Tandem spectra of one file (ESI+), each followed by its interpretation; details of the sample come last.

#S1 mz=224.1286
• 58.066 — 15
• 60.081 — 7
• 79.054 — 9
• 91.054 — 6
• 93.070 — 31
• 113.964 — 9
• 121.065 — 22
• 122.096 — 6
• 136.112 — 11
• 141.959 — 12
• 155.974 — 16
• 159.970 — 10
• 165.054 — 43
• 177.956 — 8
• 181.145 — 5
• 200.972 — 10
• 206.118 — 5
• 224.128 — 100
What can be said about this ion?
Ion formula C12H18NO3+; adduct and structure open. tR 1.8 min.
Fragment ions: 224.128 C12H18NO3+ (precursor); 206.118 C12H16NO2+ (loss of H2O); 165.054 C9H9O3+ (loss of C3H9N); 136.112 C9H14N+ (loss of C3H4O3); 122.096 C8H12N+; 121.065 C8H9O+; 93.070 C7H9+; 91.054 C7H7+; 79.054 C6H7+; 60.081 C3H10N+; 58.066 C3H8N+

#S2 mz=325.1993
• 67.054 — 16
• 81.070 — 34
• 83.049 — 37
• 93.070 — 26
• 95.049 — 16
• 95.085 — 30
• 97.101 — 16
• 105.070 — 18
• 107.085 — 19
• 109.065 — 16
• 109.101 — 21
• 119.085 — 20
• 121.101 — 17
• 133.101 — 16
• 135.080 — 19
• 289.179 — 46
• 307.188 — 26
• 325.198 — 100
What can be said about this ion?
Ion formula C18H29O5+; adduct and structure open. tR 3.2 min.
Fragment ions: 325.198 C18H29O5+ (precursor); 307.188 C18H27O4+ (loss of H2O); 289.179 C18H25O3+ (loss of 2 H2O); 135.080 C9H11O+; 133.101 C10H13+; 121.101 C9H13+; 119.085 C9H11+; 109.101 C8H13+; 109.065 C7H9O+; 107.085 C8H11+; 105.070 C8H9+; 97.101 C7H13+; 95.085 C7H11+; 95.049 C6H7O+; 93.070 C7H9+; 83.049 C5H7O+; 81.070 C6H9+; 67.054 C5H7+

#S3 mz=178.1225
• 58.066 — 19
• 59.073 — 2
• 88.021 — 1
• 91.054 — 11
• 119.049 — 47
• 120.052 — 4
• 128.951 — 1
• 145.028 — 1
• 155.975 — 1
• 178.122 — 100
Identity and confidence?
Ion formula C11H16NO+; adduct and structure open. Class: Benzene and substituted derivatives. tR 3.0 min.
Fragment ions: 178.122 C11H16NO+ (precursor); 119.049 C8H7O+ (loss of C3H9N); 91.054 C7H7+ (loss of C4H9NO); 58.066 C3H8N+
Candidates for C11H16NO [M]+, with the chance of each: (3-formylphenyl)methyl-trimethylazanium, C[N+](C)(C)Cc1cccc(C=O)c1 34%; (2-formylphenyl)methyl-trimethylazanium, C[N+](C)(C)Cc1ccccc1C=O 27%; trimethyl(phenacyl)azanium, C[N+](C)(C)CC(=O)c1ccccc1 16%; (4-formylphenyl)methyl-trimethylazanium, C[N+](C)(C)Cc1ccc(C=O)cc1 4%; not listed 19%

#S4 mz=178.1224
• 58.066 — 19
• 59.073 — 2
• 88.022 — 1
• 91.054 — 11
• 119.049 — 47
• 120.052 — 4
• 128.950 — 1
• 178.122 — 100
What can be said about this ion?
Ion formula C11H16NO+; adduct and structure open. tR 3.2 min.
Fragment ions: 178.122 C11H16NO+ (precursor); 119.049 C8H7O+ (loss of C3H9N); 91.054 C7H7+ (loss of C4H9NO); 58.066 C3H8N+
Candidates for C11H16NO [M]+, with the chance of each: (3-formylphenyl)methyl-trimethylazanium, C[N+](C)(C)Cc1cccc(C=O)c1 34%; (2-formylphenyl)methyl-trimethylazanium, C[N+](C)(C)Cc1ccccc1C=O 27%; trimethyl(phenacyl)azanium, C[N+](C)(C)CC(=O)c1ccccc1 16%; (4-formylphenyl)methyl-trimethylazanium, C[N+](C)(C)Cc1ccc(C=O)cc1 4%; not listed 19%

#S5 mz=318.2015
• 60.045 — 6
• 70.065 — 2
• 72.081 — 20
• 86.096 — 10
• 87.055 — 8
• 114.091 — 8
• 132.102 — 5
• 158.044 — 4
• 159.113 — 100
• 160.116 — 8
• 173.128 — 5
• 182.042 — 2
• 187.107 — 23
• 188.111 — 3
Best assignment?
Likely formula C14H27N3O5 ([M+H]+, ion C14H28N3O5+). tR 1.8 min.
Fragment ions: 187.107 C8H15N2O3+; 173.128 C8H17N2O2+; 159.113 C7H15N2O2+; 132.102 C6H14NO2+; 114.091 C6H12NO+; 87.055 C3H7N2O+; 86.096 C5H12N+; 72.081 C4H10N+; 60.045 C2H6NO+
Candidates for C14H27N3O5 [M+H]+, with the chance of each: Ser-Val-Leu, CC(C)CC(NC(=O)C(NC(=O)C(N)CO)C(C)C)C(=O)O 15%; Ser-Val-Ile, CCC(C)C(NC(=O)C(NC(=O)C(N)CO)C(C)C)C(=O)O 12%; not listed 73%

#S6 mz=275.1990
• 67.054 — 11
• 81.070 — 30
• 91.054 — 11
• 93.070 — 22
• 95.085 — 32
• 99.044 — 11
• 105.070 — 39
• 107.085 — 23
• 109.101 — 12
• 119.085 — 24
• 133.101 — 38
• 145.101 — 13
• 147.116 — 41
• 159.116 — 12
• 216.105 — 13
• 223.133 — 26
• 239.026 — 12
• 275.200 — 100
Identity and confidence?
The ion is best explained as C18H27O2+. tR 2.9 min.
Fragment ions: 275.200 C18H27O2+ (precursor); 159.116 C12H15+; 147.116 C11H15+; 145.101 C11H13+; 133.101 C10H13+; 119.085 C9H11+; 109.101 C8H13+; 107.085 C8H11+; 105.070 C8H9+; 99.044 C5H7O2+; 95.085 C7H11+; 93.070 C7H9+; 91.054 C7H7+; 81.070 C6H9+; 67.054 C5H7+

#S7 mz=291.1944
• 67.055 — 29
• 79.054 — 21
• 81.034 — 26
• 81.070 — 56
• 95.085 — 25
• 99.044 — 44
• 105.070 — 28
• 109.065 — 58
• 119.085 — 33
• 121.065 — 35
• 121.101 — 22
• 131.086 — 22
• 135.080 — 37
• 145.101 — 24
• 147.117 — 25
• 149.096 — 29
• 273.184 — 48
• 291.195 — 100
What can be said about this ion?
Ion formula C18H27O3+; adduct and structure open. tR 3.0 min.
Fragment ions: 291.195 C18H27O3+ (precursor); 273.184 C18H25O2+ (loss of H2O); 149.096 C10H13O+; 147.117 C11H15+; 145.101 C11H13+; 135.080 C9H11O+; 131.086 C10H11+; 121.101 C9H13+; 121.065 C8H9O+; 119.085 C9H11+; 109.065 C7H9O+; 105.070 C8H9+; 99.044 C5H7O2+; 95.085 C7H11+; 81.070 C6H9+; 81.034 C5H5O+; 79.054 C6H7+; 67.055 C5H7+

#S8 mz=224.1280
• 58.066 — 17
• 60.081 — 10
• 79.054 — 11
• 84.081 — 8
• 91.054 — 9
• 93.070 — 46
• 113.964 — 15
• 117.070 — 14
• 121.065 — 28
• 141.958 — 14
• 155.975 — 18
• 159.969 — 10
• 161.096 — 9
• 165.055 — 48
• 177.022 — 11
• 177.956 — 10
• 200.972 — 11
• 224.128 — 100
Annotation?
Ion formula C12H18NO3+; adduct and structure open. tR 2.1 min.
Fragment ions: 224.128 C12H18NO3+ (precursor); 165.055 C9H9O3+ (loss of C3H9N); 161.096 C11H13O+ (loss of CH5NO2); 121.065 C8H9O+; 117.070 C9H9+; 93.070 C7H9+; 91.054 C7H7+; 84.081 C5H10N+; 79.054 C6H7+; 60.081 C3H10N+; 58.066 C3H8N+

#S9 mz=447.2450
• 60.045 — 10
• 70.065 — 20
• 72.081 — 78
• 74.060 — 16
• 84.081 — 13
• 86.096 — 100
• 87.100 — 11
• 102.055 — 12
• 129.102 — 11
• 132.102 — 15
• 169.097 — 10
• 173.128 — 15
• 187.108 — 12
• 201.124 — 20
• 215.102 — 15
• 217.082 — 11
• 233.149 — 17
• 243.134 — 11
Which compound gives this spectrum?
Likely formula C19H34N4O8 ([M+H]+, ion C19H35N4O8+). tR 1.7 min.
Fragment ions: 243.134 C11H19N2O4+; 233.149 C10H21N2O4+; 217.082 C8H13N2O5+; 215.102 C9H15N2O4+; 201.124 C9H17N2O3+; 187.108 C8H15N2O3+; 173.128 C8H17N2O2+; 169.097 C8H13N2O2+; 132.102 C6H14NO2+; 129.102 C6H13N2O+; 102.055 C4H8NO2+; 86.096 C5H12N+; 84.081 C5H10N+; 74.060 C3H8NO+; 72.081 C4H10N+; 70.065 C4H8N+; 60.045 C2H6NO+

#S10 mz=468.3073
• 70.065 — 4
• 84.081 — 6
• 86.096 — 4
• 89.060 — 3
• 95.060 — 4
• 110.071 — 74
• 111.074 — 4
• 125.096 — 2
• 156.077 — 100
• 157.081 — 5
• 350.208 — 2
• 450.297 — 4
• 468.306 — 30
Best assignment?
Likely formula C24H41N3O6 ([M+H]+, ion C24H42N3O6+). tR 2.9 min.
Fragment ions: 468.306 C24H42N3O6+ (precursor); 156.077 C6H10N3O2+; 110.071 C5H8N3+; 95.060 C5H7N2+; 84.081 C5H10N+

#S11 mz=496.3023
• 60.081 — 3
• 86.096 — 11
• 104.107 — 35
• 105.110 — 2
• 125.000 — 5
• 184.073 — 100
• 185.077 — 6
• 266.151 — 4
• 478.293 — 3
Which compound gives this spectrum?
Lipid PC 15:0 (C23H46NO8P, [M+H]+); chains and positions are not fixed. tR 3.1 min.
Fragment ions: 184.073 C5H15NO4P+; 125.000 C2H6O4P+; 104.107 C5H14NO+; 86.096 C5H12N+

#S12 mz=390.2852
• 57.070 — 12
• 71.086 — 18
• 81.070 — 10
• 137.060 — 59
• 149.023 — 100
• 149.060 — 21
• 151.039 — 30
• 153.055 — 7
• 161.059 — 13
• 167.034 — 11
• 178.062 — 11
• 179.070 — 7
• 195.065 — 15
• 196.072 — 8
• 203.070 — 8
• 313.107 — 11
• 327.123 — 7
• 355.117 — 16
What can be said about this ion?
Ion formula C20H40NO6+; adduct and structure open. This ion alone may not settle the call. tR 3.0 min.
Fragment ions: 195.065 C10H11O4+; 179.070 C10H11O3+; 178.062 C10H10O3+•; 167.034 C8H7O4+; 161.059 C10H9O2+; 153.055 C8H9O3+; 151.039 C8H7O3+; 149.060 C9H9O2+; 149.023 C8H5O3+; 137.060 C8H9O2+; 81.070 C6H9+; 71.086 C5H11+; 57.070 C4H9+

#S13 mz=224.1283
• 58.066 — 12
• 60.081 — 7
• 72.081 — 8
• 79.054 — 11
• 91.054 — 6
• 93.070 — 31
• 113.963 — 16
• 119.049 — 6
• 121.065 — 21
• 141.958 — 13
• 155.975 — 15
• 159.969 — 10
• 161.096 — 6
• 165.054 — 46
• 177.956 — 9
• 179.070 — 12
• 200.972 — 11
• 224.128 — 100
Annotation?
Ion formula C12H18NO3+; adduct and structure open. tR 2.4 min.
Fragment ions: 224.128 C12H18NO3+ (precursor); 179.070 C10H11O3+ (loss of C2H7N); 165.054 C9H9O3+ (loss of C3H9N); 161.096 C11H13O+ (loss of CH5NO2); 121.065 C8H9O+; 119.049 C8H7O+; 93.070 C7H9+; 91.054 C7H7+; 79.054 C6H7+; 72.081 C4H10N+; 60.081 C3H10N+; 58.066 C3H8N+

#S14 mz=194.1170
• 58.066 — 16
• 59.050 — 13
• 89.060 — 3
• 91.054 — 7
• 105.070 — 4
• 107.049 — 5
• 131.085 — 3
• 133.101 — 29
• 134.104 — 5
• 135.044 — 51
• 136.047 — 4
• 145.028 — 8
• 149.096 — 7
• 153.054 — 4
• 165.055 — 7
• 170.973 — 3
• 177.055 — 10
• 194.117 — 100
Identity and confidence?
Ion formula C11H16NO2+; adduct and structure open. tR 1.9 min.
Fragment ions: 194.117 C11H16NO2+ (precursor); 149.096 C10H13O+ (loss of CH3NO); 135.044 C8H7O2+ (loss of C3H9N); 133.101 C10H13+ (loss of CH3NO2); 131.085 C10H11+ (loss of CH5NO2); 107.049 C7H7O+ (loss of C4H9NO); 105.070 C8H9+ (loss of C3H7NO2); 91.054 C7H7+; 59.050 C3H7O+; 58.066 C3H8N+

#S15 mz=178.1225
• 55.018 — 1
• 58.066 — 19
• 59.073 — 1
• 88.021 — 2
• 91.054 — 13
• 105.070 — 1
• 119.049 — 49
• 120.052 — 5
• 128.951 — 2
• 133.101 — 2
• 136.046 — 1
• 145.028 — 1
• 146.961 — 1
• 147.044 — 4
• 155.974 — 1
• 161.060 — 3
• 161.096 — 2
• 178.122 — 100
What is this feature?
Ion formula C11H16NO+; adduct and structure open. tR 2.7 min.
Fragment ions: 178.122 C11H16NO+ (precursor); 161.096 C11H13O+ (loss of NH3); 133.101 C10H13+ (loss of CH3NO); 119.049 C8H7O+ (loss of C3H9N); 91.054 C7H7+ (loss of C4H9NO); 58.066 C3H8N+
Candidates for C11H16NO [M]+, with the chance of each: (3-formylphenyl)methyl-trimethylazanium, C[N+](C)(C)Cc1cccc(C=O)c1 34%; (2-formylphenyl)methyl-trimethylazanium, C[N+](C)(C)Cc1ccccc1C=O 27%; trimethyl(phenacyl)azanium, C[N+](C)(C)CC(=O)c1ccccc1 16%; (4-formylphenyl)methyl-trimethylazanium, C[N+](C)(C)Cc1ccc(C=O)cc1 4%; not listed 19%

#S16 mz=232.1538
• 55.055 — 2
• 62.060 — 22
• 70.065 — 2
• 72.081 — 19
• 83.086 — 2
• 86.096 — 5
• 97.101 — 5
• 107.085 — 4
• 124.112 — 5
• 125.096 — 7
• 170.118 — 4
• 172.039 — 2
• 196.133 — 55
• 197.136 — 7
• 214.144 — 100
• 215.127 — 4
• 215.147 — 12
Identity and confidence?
Ion formula C11H22NO4+; adduct and structure open. tR 2.2 min.
Fragment ions: 214.144 C11H20NO3+ (loss of H2O); 196.133 C11H18NO2+ (loss of 2 H2O); 125.096 C8H13O+; 124.112 C8H14N+; 97.101 C7H13+; 86.096 C5H12N+; 72.081 C4H10N+; 62.060 C2H8NO+

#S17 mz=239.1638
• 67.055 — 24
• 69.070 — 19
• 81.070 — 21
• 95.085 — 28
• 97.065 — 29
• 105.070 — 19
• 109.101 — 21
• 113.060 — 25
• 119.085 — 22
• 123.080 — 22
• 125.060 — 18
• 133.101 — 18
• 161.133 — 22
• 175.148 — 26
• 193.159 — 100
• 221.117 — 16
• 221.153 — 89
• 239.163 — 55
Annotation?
Ion formula C14H23O3+; adduct and structure open. tR 3.2 min.
Fragment ions: 239.163 C14H23O3+ (precursor); 221.153 C14H21O2+ (loss of H2O); 193.159 C13H21O+ (loss of CH2O2); 175.148 C13H19+ (loss of CH2O2 + H2O); 161.133 C12H17+ (loss of C2H6O3); 133.101 C10H13+; 125.060 C7H9O2+; 123.080 C8H11O+; 119.085 C9H11+; 113.060 C6H9O2+; 109.101 C8H13+; 105.070 C8H9+; 97.065 C6H9O+; 95.085 C7H11+; 81.070 C6H9+; 69.070 C5H9+; 67.055 C5H7+

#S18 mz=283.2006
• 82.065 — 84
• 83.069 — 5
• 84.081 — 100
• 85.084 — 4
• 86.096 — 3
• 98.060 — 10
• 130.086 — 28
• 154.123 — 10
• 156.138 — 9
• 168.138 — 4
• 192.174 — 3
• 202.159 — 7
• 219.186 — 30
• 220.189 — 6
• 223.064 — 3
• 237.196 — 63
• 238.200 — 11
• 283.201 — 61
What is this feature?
Ion formula C15H27N2O3+; adduct and structure open. Class: Carboxylic acids and derivatives. tR 2.2 min.
Fragment ions: 283.201 C15H27N2O3+ (precursor); 237.196 C14H25N2O+ (loss of CH2O2); 219.186 C14H23N2+ (loss of CH2O2 + H2O); 202.159 C14H20N+ (loss of CH7NO3); 168.138 C10H18NO+; 156.138 C9H18NO+; 154.123 C9H16NO+; 130.086 C6H12NO2+; 98.060 C5H8NO+; 84.081 C5H10N+; 82.065 C5H8N+

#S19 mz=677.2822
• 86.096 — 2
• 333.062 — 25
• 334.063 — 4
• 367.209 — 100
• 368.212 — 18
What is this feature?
Unassigned. tR 3.1 min.

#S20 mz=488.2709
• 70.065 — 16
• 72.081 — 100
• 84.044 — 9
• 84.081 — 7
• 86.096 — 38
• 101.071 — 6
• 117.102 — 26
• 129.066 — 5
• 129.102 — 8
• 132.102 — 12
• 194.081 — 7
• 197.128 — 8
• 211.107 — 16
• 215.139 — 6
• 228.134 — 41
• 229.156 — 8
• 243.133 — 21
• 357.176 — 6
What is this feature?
Likely formula C21H37N5O8 ([M+H]+, ion C21H38N5O8+). tR 1.8 min.
Fragment ions: 357.176 C15H25N4O6+; 243.133 C11H19N2O4+; 229.156 C11H21N2O3+; 228.134 C10H18N3O3+; 215.139 C10H19N2O3+; 211.107 C10H15N2O3+; 197.128 C10H17N2O2+; 194.081 C10H12NO3+; 132.102 C6H14NO2+; 129.102 C6H13N2O+; 129.066 C5H9N2O2+; 117.102 C5H13N2O+; 101.071 C4H9N2O+; 86.096 C5H12N+; 84.081 C5H10N+; 84.044 C4H6NO+; 72.081 C4H10N+; 70.065 C4H8N+
Candidates for C21H37N5O8 [M+H]+, with the chance of each: CC(C)CC(NC(=O)C(CCC(=O)O)NC(=O)C(CCC(N)=O)NC(=O)C(N)C(C)C)C(=O)O (in silico) 9%; CCC(C)C(NC(=O)C(CCC(=O)O)NC(=O)C(CCC(N)=O)NC(=O)C(N)C(C)C)C(=O)O (in silico) 4%; not listed 87%

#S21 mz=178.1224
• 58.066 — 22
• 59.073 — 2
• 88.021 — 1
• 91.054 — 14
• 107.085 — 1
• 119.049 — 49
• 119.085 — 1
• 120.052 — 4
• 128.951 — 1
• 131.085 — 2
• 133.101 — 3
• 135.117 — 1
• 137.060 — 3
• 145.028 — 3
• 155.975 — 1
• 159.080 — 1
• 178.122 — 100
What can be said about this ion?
Ion formula C11H16NO+; adduct and structure open. tR 2.2 min.
Fragment ions: 178.122 C11H16NO+ (precursor); 133.101 C10H13+ (loss of CH3NO); 119.049 C8H7O+ (loss of C3H9N); 91.054 C7H7+ (loss of C4H9NO); 58.066 C3H8N+
Candidates for C11H16NO [M]+, with the chance of each: (3-formylphenyl)methyl-trimethylazanium, C[N+](C)(C)Cc1cccc(C=O)c1 34%; (2-formylphenyl)methyl-trimethylazanium, C[N+](C)(C)Cc1ccccc1C=O 27%; trimethyl(phenacyl)azanium, C[N+](C)(C)CC(=O)c1ccccc1 16%; (4-formylphenyl)methyl-trimethylazanium, C[N+](C)(C)Cc1ccc(C=O)cc1 4%; not listed 19%

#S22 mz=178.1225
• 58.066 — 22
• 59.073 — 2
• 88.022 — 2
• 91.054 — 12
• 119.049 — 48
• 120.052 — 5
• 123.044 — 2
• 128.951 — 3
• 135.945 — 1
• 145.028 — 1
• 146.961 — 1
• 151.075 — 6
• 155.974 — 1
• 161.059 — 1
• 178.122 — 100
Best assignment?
Ion formula C11H16NO+; adduct and structure open. tR 1.9 min.
Fragment ions: 178.122 C11H16NO+ (precursor); 119.049 C8H7O+ (loss of C3H9N); 91.054 C7H7+ (loss of C4H9NO); 58.066 C3H8N+
Candidates for C11H16NO [M]+, with the chance of each: (3-formylphenyl)methyl-trimethylazanium, C[N+](C)(C)Cc1cccc(C=O)c1 34%; (2-formylphenyl)methyl-trimethylazanium, C[N+](C)(C)Cc1ccccc1C=O 27%; trimethyl(phenacyl)azanium, C[N+](C)(C)CC(=O)c1ccccc1 16%; (4-formylphenyl)methyl-trimethylazanium, C[N+](C)(C)Cc1ccc(C=O)cc1 4%; not listed 19%

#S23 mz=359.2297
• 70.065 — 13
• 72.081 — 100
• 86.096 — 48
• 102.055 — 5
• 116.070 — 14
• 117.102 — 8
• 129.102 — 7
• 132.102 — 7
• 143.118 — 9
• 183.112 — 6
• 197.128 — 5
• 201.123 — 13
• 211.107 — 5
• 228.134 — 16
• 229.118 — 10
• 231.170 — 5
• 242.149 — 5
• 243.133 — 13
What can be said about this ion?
Likely formula C16H30N4O5 ([M+H]+, ion C16H31N4O5+). tR 1.9 min.
Fragment ions: 243.133 C11H19N2O4+; 242.149 C11H20N3O3+; 231.170 C11H23N2O3+; 229.118 C10H17N2O4+; 228.134 C10H18N3O3+; 211.107 C10H15N2O3+; 201.123 C9H17N2O3+; 197.128 C10H17N2O2+; 183.112 C9H15N2O2+; 143.118 C7H15N2O+; 132.102 C6H14NO2+; 129.102 C6H13N2O+; 117.102 C5H13N2O+; 116.070 C5H10NO2+; 102.055 C4H8NO2+; 86.096 C5H12N+; 72.081 C4H10N+; 70.065 C4H8N+

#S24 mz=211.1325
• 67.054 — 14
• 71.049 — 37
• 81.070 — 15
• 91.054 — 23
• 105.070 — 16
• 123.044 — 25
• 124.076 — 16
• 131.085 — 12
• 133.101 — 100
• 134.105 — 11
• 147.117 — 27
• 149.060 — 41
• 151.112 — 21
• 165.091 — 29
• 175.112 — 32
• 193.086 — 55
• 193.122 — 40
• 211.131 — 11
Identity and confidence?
Likely formula C12H18O3 ([M+H]+, ion C12H19O3+). tR 2.3 min.
Fragment ions: 211.131 C12H19O3+ (precursor); 193.122 C12H17O2+ (loss of H2O); 175.112 C12H15O+ (loss of 2 H2O); 165.091 C10H13O2+ (loss of C2H6O); 151.112 C10H15O+ (loss of C2H4O2); 149.060 C9H9O2+ (loss of C3H10O); 147.117 C11H15+ (loss of CH2O2 + H2O); 133.101 C10H13+ (loss of C2H6O3); 131.085 C10H11+ (loss of C2H8O3); 123.044 C7H7O2+ (loss of C5H12O); 105.070 C8H9+; 91.054 C7H7+; 81.070 C6H9+; 71.049 C4H7O+; 67.054 C5H7+

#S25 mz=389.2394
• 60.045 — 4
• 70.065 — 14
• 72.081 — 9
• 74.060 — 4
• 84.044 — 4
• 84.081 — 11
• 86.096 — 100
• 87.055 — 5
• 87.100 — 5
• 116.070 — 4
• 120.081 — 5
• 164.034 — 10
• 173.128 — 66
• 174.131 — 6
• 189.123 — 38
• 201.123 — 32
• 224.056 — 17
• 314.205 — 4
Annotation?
Likely formula C17H32N4O6 ([M+H]+, ion C17H33N4O6+). tR 2.1 min.
Fragment ions: 314.205 C15H28N3O4+ (loss of C2H5NO2); 201.123 C9H17N2O3+; 189.123 C8H17N2O3+; 173.128 C8H17N2O2+; 164.034 C8H6NO3+; 120.081 C8H10N+; 116.070 C5H10NO2+; 87.055 C3H7N2O+; 86.096 C5H12N+; 84.081 C5H10N+; 84.044 C4H6NO+; 74.060 C3H8NO+; 72.081 C4H10N+; 70.065 C4H8N+; 60.045 C2H6NO+
Candidates for C17H32N4O6 [M+H]+, with the chance of each: CC(C)CC(NC(=O)C(N)CO)C(=O)NC(CC(C)C)C(=O)NCC(=O)O (in silico) 12%; CCC(C)C(NC(=O)C(N)CO)C(=O)NC(CC(C)C)C(=O)NCC(=O)O (in silico) 3%; not listed 85%

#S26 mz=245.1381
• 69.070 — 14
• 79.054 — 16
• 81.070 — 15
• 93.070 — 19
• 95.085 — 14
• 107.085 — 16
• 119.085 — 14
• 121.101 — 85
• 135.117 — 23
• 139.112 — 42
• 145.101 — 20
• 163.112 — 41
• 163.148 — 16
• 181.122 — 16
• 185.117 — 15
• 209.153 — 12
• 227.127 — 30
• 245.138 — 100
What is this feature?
Ion formula C12H21O5+; adduct and structure open. tR 2.4 min.
Fragment ions: 245.138 C12H21O5+ (precursor); 227.127 C12H19O4+ (loss of H2O); 185.117 C10H17O3+ (loss of C2H4O2); 181.122 C11H17O2+ (loss of CH2O2 + H2O); 163.112 C11H15O+ (loss of CH6O4); 145.101 C11H13+; 139.112 C9H15O+; 135.117 C10H15+; 121.101 C9H13+; 119.085 C9H11+; 107.085 C8H11+; 95.085 C7H11+; 93.070 C7H9+; 81.070 C6H9+; 79.054 C6H7+; 69.070 C5H9+

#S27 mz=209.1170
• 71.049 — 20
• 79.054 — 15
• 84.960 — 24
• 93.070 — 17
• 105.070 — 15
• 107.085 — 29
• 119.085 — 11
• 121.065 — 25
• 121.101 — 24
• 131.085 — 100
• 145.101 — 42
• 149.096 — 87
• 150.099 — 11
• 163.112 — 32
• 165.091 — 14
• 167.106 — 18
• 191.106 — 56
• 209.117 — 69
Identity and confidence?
Ion formula C12H17O3+; adduct and structure open. tR 2.2 min.
Fragment ions: 209.117 C12H17O3+ (precursor); 191.106 C12H15O2+ (loss of H2O); 167.106 C10H15O2+ (loss of C2H2O); 165.091 C10H13O2+ (loss of C2H4O); 163.112 C11H15O+ (loss of CH2O2); 149.096 C10H13O+ (loss of C2H4O2); 145.101 C11H13+ (loss of CH2O2 + H2O); 131.085 C10H11+ (loss of C2H6O3); 121.101 C9H13+ (loss of C3H4O3); 121.065 C8H9O+ (loss of C4H8O2); 119.085 C9H11+ (loss of C3H6O3); 107.085 C8H11+; 105.070 C8H9+; 93.070 C7H9+; 79.054 C6H7+; 71.049 C4H7O+

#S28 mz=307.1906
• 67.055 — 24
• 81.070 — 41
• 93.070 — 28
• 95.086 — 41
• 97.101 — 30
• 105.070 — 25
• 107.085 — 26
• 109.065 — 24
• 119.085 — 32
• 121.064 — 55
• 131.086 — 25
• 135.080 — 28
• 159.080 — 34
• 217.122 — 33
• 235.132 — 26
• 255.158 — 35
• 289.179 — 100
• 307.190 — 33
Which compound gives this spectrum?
Ion formula C18H27O4+; adduct and structure open. tR 2.7 min.
Fragment ions: 307.190 C18H27O4+ (precursor); 289.179 C18H25O3+ (loss of H2O); 255.158 C14H23O4+ (loss of C4H4); 235.132 C14H19O3+ (loss of C4H8O); 217.122 C14H17O2+ (loss of C4H10O2); 159.080 C11H11O+; 135.080 C9H11O+; 131.086 C10H11+; 121.064 C8H9O+; 119.085 C9H11+; 109.065 C7H9O+; 107.085 C8H11+; 105.070 C8H9+; 97.101 C7H13+; 95.086 C7H11+; 93.070 C7H9+; 81.070 C6H9+; 67.055 C5H7+

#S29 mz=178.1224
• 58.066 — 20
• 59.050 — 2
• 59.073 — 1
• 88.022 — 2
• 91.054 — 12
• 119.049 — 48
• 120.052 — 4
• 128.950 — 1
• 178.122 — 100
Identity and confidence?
Ion formula C11H16NO+; adduct and structure open. tR 2.8 min.
Fragment ions: 178.122 C11H16NO+ (precursor); 119.049 C8H7O+ (loss of C3H9N); 91.054 C7H7+ (loss of C4H9NO); 59.050 C3H7O+; 58.066 C3H8N+
Candidates for C11H16NO [M]+, with the chance of each: (3-formylphenyl)methyl-trimethylazanium, C[N+](C)(C)Cc1cccc(C=O)c1 34%; (2-formylphenyl)methyl-trimethylazanium, C[N+](C)(C)Cc1ccccc1C=O 27%; trimethyl(phenacyl)azanium, C[N+](C)(C)CC(=O)c1ccccc1 16%; (4-formylphenyl)methyl-trimethylazanium, C[N+](C)(C)Cc1ccc(C=O)cc1 4%; not listed 19%

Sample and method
Organism or sample type: Mus musculus
Acquired on: Q Exactive
Study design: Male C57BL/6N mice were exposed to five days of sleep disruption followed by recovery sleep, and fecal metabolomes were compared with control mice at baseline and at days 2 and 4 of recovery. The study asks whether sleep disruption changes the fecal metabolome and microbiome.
Method: C18 UHPLC, Q Exactive, positive mode
Material: feces
Strain: C57BL/6N
Project: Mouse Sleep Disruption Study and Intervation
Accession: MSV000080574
